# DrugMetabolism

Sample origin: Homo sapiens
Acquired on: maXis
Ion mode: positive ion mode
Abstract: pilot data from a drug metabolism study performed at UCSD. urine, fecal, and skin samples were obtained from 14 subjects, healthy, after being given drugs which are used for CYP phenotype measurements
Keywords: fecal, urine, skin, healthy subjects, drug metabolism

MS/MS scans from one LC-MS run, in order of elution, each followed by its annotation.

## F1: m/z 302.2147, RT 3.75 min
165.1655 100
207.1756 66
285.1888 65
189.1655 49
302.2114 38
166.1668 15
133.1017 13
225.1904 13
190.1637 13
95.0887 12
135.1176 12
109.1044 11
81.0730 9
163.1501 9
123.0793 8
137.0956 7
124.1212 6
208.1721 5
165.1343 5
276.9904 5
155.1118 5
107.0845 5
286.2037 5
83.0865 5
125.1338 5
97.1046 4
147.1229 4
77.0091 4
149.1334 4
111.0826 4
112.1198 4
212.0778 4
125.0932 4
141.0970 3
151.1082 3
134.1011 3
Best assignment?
Composition C16H32NO2S+; not identified further.
Peaks:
83.0865 C6H11+
125.1338 C9H17+
133.1017 C10H13+
135.1176 C10H15+
163.1501 C12H19+
165.1655 C12H21+
189.1655 C14H21+
190.1637 C10H24NS+
207.1756 C14H23O+
208.1721 C13H22NO+
285.1888 C16H29O2S+

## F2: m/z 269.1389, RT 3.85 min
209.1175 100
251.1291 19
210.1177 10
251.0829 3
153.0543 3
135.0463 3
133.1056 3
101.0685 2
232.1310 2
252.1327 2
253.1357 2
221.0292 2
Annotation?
Composition C14H21O5+; not identified further. This ion alone may not settle the call.
Peaks:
209.1175 C12H17O3+
251.1291 C14H19O4+

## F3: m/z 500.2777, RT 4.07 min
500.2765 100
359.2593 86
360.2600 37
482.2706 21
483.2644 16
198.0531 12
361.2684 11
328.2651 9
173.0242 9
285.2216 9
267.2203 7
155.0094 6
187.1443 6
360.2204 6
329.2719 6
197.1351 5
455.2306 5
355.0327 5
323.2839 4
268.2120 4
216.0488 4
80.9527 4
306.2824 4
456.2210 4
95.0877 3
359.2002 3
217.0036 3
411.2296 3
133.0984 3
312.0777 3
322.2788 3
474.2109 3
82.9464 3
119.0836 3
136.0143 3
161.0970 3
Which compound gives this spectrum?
Fragments are those of a lysophosphatidylethanolamine. Mass fits LPE 20:5, C25H42NO7P, as [M+H]+. The chain is known only by its carbons and double bonds.
Peaks:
198.0531 C5H13NO5P+
285.2216 C20H29O+
306.2824 C20H36NO+
328.2651 C22H34NO+
329.2719 C19H37O4+
359.2593 C23H35O3+
360.2204 C21H30NO4+
482.2706 C25H41NO6P+
500.2765 precursor

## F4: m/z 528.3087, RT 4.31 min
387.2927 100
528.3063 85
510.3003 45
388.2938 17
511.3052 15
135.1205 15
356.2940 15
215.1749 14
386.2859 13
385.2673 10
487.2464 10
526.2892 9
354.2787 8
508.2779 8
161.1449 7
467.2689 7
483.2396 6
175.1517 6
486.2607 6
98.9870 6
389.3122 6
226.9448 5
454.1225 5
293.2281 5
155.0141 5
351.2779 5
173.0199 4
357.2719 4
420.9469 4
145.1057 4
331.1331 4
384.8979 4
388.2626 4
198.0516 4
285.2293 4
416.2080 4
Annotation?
lysophosphatidylethanolamine; LPE 22:5; C27H46NO7P; [M+H]+. The chain is known only by its carbons and double bonds.
Peaks:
331.1331 C15H24O6P+
354.2787 C17H41NO4P+
386.2859 C21H41NO3P+
387.2927 C25H39O3+
388.2626 C20H39NO4P+
510.3003 C27H45NO6P+
528.3063 precursor

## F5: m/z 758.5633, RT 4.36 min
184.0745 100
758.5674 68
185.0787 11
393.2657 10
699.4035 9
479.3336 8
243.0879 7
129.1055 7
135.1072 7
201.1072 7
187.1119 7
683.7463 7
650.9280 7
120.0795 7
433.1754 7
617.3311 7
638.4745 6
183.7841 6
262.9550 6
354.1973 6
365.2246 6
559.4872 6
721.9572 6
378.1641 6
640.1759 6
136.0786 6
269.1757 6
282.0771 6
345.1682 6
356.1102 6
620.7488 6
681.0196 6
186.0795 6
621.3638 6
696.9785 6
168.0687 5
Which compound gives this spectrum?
No confident match or formula.

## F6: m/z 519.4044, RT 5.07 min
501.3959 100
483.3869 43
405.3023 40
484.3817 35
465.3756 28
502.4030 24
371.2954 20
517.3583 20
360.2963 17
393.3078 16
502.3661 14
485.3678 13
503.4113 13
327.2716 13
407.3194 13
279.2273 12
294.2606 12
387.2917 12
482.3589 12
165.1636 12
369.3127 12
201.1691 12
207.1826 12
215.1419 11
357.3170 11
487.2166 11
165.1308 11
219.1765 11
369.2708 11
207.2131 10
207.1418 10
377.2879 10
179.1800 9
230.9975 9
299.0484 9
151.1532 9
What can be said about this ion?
Best ion formula, uncertain: C32H55O5+.
Peaks:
179.1800 C13H23+
207.2131 C15H27+
219.1765 C15H23O+
327.2716 C23H35O+
357.3170 C25H41O+
371.2954 C25H39O2+
387.2917 C25H39O3+
405.3023 C25H41O4+
407.3194 C25H43O4+
465.3756 C32H49O2+
483.3869 C32H51O3+
485.3678 C31H49O4+
501.3959 C32H53O4+
502.4030 C32H54O4+•

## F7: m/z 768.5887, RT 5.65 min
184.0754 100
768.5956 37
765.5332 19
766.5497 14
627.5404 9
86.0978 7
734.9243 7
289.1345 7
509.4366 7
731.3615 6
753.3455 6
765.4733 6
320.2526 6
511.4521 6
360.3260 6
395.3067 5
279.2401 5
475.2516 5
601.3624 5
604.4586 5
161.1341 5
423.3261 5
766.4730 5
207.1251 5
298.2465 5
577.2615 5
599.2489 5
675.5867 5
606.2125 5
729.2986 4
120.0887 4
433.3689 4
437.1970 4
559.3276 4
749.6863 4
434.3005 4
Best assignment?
[M+H]+ of PC O-36:4, C44H82NO7P (rule-based lipid annotation).
Peaks:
86.0978 C5H12N+
161.1341 C12H17+
184.0754 C5H15NO4P+
423.3261 C22H48O5P+
433.3689 C28H49O3+
509.4366 C28H62O5P+
511.4521 C35H59O2+
627.5404 C41H71O4+
675.5867 C43H80O3P+
768.5956 precursor

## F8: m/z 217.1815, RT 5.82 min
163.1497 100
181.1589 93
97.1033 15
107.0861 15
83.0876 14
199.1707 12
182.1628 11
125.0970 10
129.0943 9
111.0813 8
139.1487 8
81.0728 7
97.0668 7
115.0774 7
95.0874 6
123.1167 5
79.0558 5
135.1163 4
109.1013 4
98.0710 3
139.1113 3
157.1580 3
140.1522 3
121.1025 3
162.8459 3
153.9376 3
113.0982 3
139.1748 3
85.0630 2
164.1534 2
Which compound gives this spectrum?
C12H25O3+; most likely C12H24O3 as [M+H]+. No structure assigned.
Peaks:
79.0558 C6H7+
107.0861 C8H11+
111.0813 C7H11O+
123.1167 C9H15+
139.1487 C10H19+
163.1497 C12H19+
181.1589 C12H21O+
199.1707 C12H23O2+
